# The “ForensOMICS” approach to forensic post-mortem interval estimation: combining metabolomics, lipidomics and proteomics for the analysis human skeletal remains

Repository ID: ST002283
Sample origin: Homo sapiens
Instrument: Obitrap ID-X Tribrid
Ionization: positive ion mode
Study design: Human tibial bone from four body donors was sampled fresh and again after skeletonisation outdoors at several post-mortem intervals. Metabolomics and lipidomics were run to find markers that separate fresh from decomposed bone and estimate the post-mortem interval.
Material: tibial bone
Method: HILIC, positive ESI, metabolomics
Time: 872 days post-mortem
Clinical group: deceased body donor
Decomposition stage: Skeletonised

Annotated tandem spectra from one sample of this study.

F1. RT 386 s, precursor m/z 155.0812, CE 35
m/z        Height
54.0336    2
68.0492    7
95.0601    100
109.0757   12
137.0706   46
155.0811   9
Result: C7H11N2O2+; most likely C7H10N2O2 as [M+H]+. No structure assigned.
Candidates for C7H10N2O2 [M+H]+, with the chance of each: 3-(1-methylimidazol-4-yl)propanoic acid, Cn1cnc(CCC(=O)O)c1 (23%) | something else (77%)

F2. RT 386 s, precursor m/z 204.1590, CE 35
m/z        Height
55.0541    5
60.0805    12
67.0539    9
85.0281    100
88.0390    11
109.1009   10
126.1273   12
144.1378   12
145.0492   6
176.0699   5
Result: Composition C10H22NO3+; not identified further.

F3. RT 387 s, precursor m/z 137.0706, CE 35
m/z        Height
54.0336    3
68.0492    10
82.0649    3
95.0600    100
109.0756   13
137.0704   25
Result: Composition C7H9N2O+; not identified further.

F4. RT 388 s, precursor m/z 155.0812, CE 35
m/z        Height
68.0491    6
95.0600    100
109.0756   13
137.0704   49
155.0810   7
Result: C7H11N2O2+; most likely C7H10N2O2 as [M+H]+. No structure assigned.
Candidates for C7H10N2O2 [M+H]+, with the chance of each: 3-(1-methylimidazol-4-yl)propanoic acid, Cn1cnc(CCC(=O)O)c1 (23%) | something else (77%)

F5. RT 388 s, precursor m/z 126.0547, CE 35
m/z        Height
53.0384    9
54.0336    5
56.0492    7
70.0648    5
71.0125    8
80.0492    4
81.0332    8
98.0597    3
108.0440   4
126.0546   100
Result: C6H8NO2+; most likely C6H7NO2 as [M+H]+. No structure assigned.
Candidates for C6H7NO2 [M+H]+, with the chance of each: 2-methyl-4H-1,4-oxazepin-5-one, CC1=CNC(=O)C=CO1 (6%) | Cc1occc(=O)c1N (in silico) (4%) | Cc1c(N)occc1=O (in silico) (3%) | something else (87%)

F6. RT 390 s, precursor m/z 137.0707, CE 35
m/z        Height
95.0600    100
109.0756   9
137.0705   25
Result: Composition C7H9N2O+; not identified further.

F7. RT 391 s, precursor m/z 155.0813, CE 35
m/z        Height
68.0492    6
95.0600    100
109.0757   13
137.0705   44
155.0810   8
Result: C7H11N2O2+; most likely C7H10N2O2 as [M+H]+. No structure assigned.
Candidates for C7H10N2O2 [M+H]+, with the chance of each: 3-(1-methylimidazol-4-yl)propanoic acid, Cn1cnc(CCC(=O)O)c1 (23%) | something else (77%)

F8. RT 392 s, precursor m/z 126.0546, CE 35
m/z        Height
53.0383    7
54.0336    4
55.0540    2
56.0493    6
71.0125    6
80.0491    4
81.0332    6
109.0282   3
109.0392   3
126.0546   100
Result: C6H8NO2+; most likely C6H7NO2 as [M+H]+. No structure assigned.
Candidates for C6H7NO2 [M+H]+, with the chance of each: 2-methyl-4H-1,4-oxazepin-5-one, CC1=CNC(=O)C=CO1 (6%) | Cc1occc(=O)c1N (in silico) (4%) | Cc1c(N)occc1=O (in silico) (3%) | something else (87%)

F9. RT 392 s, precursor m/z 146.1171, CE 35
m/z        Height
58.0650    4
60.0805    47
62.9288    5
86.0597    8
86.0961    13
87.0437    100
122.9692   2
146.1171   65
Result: Composition C7H16NO2+; not identified further.

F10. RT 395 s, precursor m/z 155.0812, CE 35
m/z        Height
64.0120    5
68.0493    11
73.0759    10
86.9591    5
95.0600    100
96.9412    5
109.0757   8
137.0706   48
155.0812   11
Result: C7H11N2O2+; most likely C7H10N2O2 as [M+H]+. No structure assigned.
Candidates for C7H10N2O2 [M+H]+, with the chance of each: 3-(1-methylimidazol-4-yl)propanoic acid, Cn1cnc(CCC(=O)O)c1 (23%) | something else (77%)

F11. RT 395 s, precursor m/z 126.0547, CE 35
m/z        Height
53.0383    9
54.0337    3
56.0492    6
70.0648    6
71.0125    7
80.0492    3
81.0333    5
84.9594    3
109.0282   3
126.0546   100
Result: C6H8NO2+; most likely C6H7NO2 as [M+H]+. No structure assigned.
Candidates for C6H7NO2 [M+H]+, with the chance of each: 2-methyl-4H-1,4-oxazepin-5-one, CC1=CNC(=O)C=CO1 (6%) | Cc1occc(=O)c1N (in silico) (4%) | Cc1c(N)occc1=O (in silico) (3%) | something else (87%)

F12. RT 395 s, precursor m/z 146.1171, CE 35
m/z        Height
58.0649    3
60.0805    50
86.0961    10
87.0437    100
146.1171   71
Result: Composition C7H16NO2+; not identified further.

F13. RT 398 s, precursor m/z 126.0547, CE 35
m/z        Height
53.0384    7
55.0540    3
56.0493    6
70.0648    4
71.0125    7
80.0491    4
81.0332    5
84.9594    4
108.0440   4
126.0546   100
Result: C6H8NO2+; most likely C6H7NO2 as [M+H]+. No structure assigned.
Candidates for C6H7NO2 [M+H]+, with the chance of each: 2-methyl-4H-1,4-oxazepin-5-one, CC1=CNC(=O)C=CO1 (6%) | Cc1occc(=O)c1N (in silico) (4%) | Cc1c(N)occc1=O (in silico) (3%) | something else (87%)

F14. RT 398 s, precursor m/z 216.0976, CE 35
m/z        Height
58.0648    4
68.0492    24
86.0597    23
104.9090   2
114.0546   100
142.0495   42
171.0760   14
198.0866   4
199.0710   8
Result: C8H14N3O4+; most likely C8H13N3O4 as [M+H]+. No structure assigned.
Candidates for C8H13N3O4 [M+H]+, with the chance of each: NC(=O)CNC(=O)C1CC(O)CN1C=O (in silico) (12%) | NC(=O)CNC(=O)CN1CC(O)CC1=O (4%) | something else (84%)

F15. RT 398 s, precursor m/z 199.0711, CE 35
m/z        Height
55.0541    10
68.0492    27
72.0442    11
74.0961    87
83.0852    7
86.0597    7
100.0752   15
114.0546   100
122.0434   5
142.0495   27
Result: Composition C8H11N2O4+; not identified further.

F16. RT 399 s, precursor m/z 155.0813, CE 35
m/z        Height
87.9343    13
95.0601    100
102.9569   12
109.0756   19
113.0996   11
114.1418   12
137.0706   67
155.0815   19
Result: C7H11N2O2+; most likely C7H10N2O2 as [M+H]+. No structure assigned.
Candidates for C7H10N2O2 [M+H]+, with the chance of each: 3-(1-methylimidazol-4-yl)propanoic acid, Cn1cnc(CCC(=O)O)c1 (23%) | something else (77%)

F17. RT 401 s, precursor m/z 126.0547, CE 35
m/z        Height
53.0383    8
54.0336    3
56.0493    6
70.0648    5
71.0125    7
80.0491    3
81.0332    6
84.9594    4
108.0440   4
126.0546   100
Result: C6H8NO2+; most likely C6H7NO2 as [M+H]+. No structure assigned.
Candidates for C6H7NO2 [M+H]+, with the chance of each: 2-methyl-4H-1,4-oxazepin-5-one, CC1=CNC(=O)C=CO1 (6%) | Cc1occc(=O)c1N (in silico) (4%) | Cc1c(N)occc1=O (in silico) (3%) | something else (87%)

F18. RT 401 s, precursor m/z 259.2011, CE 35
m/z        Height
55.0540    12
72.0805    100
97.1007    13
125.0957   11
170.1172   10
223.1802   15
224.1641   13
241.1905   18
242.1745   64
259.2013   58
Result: C13H27N2O3+; most likely C13H26N2O3 as [M+H]+. No structure assigned. Likely class: Fatty Acyls.
Candidates for C13H26N2O3 [M+H]+, with the chance of each: NCCCCNC(=O)CCCCCCCC(=O)O (in silico) (19%) | something else (81%)

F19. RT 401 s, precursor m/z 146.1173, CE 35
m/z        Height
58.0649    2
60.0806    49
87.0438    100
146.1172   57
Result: Composition C7H16NO2+; not identified further.

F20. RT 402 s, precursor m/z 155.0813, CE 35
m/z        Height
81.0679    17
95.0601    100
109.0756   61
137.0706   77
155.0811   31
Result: C7H11N2O2+; most likely C7H10N2O2 as [M+H]+. No structure assigned.

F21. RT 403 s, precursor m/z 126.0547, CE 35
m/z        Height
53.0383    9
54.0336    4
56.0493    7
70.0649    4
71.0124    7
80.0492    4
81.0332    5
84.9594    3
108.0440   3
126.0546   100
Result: C6H8NO2+; most likely C6H7NO2 as [M+H]+. No structure assigned.
Candidates for C6H7NO2 [M+H]+, with the chance of each: 2-methyl-4H-1,4-oxazepin-5-one, CC1=CNC(=O)C=CO1 (6%) | Cc1occc(=O)c1N (in silico) (4%) | Cc1c(N)occc1=O (in silico) (3%) | something else (87%)

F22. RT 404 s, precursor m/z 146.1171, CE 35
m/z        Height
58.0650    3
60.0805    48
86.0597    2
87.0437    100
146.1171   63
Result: Composition C7H16NO2+; not identified further.

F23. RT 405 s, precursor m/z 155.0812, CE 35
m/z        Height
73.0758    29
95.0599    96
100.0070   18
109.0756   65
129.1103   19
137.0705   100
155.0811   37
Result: C7H11N2O2+; most likely C7H10N2O2 as [M+H]+. No structure assigned.

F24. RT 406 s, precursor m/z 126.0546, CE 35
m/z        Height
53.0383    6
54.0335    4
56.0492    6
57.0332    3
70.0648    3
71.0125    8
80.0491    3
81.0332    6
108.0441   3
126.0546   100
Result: C6H8NO2+; most likely C6H7NO2 as [M+H]+. No structure assigned.
Candidates for C6H7NO2 [M+H]+, with the chance of each: 2-methyl-4H-1,4-oxazepin-5-one, CC1=CNC(=O)C=CO1 (6%) | Cc1occc(=O)c1N (in silico) (4%) | Cc1c(N)occc1=O (in silico) (3%) | something else (87%)

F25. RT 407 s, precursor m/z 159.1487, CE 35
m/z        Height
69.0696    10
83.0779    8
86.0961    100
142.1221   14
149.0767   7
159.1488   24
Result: C8H19N2O+; most likely C8H18N2O as [M+H]+. No structure assigned. Likely class: Carboxylic acids and derivatives.

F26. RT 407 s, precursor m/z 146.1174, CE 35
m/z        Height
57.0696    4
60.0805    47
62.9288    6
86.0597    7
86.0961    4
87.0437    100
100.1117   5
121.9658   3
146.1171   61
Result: Composition C7H16NO2+; not identified further.

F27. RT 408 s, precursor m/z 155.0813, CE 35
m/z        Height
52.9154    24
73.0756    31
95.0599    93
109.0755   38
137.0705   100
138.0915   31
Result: C7H11N2O2+; most likely C7H10N2O2 as [M+H]+. No structure assigned.

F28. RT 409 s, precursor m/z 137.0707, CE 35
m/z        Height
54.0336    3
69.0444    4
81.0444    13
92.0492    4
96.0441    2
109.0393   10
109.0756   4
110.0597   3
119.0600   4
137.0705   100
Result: Composition C7H9N2O+; not identified further.

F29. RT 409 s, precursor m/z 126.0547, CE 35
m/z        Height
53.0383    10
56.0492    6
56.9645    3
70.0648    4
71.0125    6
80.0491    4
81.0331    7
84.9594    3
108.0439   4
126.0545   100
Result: C6H8NO2+; most likely C6H7NO2 as [M+H]+. No structure assigned.
Candidates for C6H7NO2 [M+H]+, with the chance of each: 2-methyl-4H-1,4-oxazepin-5-one, CC1=CNC(=O)C=CO1 (6%) | Cc1occc(=O)c1N (in silico) (4%) | Cc1c(N)occc1=O (in silico) (3%) | something else (87%)

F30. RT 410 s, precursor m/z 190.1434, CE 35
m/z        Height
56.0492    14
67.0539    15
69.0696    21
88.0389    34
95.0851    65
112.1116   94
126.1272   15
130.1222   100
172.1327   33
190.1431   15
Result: Composition C9H20NO3+; not identified further. Likely class: Carboxylic acids and derivatives.

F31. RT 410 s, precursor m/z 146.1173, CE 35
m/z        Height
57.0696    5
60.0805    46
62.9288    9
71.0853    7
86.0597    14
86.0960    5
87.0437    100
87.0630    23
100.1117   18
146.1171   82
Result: Composition C7H16NO2+; not identified further.

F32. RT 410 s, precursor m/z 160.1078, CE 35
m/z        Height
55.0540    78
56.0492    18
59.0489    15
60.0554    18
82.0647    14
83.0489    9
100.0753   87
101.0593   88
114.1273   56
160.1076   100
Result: C6H14N3O2+; most likely C6H13N3O2 as [M+H]+. No structure assigned.
Candidates for C6H13N3O2 [M+H]+, with the chance of each: delta-guanidinovaleric acid, N=C(N)NCCCCC(=O)O (31%) | something else (69%)

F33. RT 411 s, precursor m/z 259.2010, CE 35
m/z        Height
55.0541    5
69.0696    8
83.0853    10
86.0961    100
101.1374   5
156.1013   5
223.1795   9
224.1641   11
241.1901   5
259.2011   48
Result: C13H27N2O3+; most likely C13H26N2O3 as [M+H]+. No structure assigned.
Candidates for C13H26N2O3 [M+H]+, with the chance of each: NCCCCCNC(=O)CCCCCCC(=O)O (in silico) (16%) | something else (84%)

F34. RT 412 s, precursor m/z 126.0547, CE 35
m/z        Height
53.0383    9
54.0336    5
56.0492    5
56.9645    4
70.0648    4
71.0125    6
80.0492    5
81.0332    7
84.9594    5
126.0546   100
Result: C6H8NO2+; most likely C6H7NO2 as [M+H]+. No structure assigned.
Candidates for C6H7NO2 [M+H]+, with the chance of each: 2-methyl-4H-1,4-oxazepin-5-one, CC1=CNC(=O)C=CO1 (6%) | Cc1occc(=O)c1N (in silico) (4%) | Cc1c(N)occc1=O (in silico) (3%) | something else (87%)

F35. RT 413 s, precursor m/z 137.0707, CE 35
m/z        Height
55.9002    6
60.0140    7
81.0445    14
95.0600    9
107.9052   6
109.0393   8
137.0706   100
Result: Composition C7H9N2O+; not identified further.

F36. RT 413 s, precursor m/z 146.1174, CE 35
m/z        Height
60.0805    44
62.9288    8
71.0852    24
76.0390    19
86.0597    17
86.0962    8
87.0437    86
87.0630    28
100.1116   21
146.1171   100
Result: Composition C7H16NO2+; not identified further.

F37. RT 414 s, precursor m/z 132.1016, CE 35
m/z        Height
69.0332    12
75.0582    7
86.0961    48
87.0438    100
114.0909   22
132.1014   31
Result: Composition C6H14NO2+; not identified further. May be an in-source fragment.

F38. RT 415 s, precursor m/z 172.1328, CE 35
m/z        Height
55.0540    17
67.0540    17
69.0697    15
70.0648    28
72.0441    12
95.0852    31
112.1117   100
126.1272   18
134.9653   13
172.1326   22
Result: Composition C9H18NO2+; not identified further.
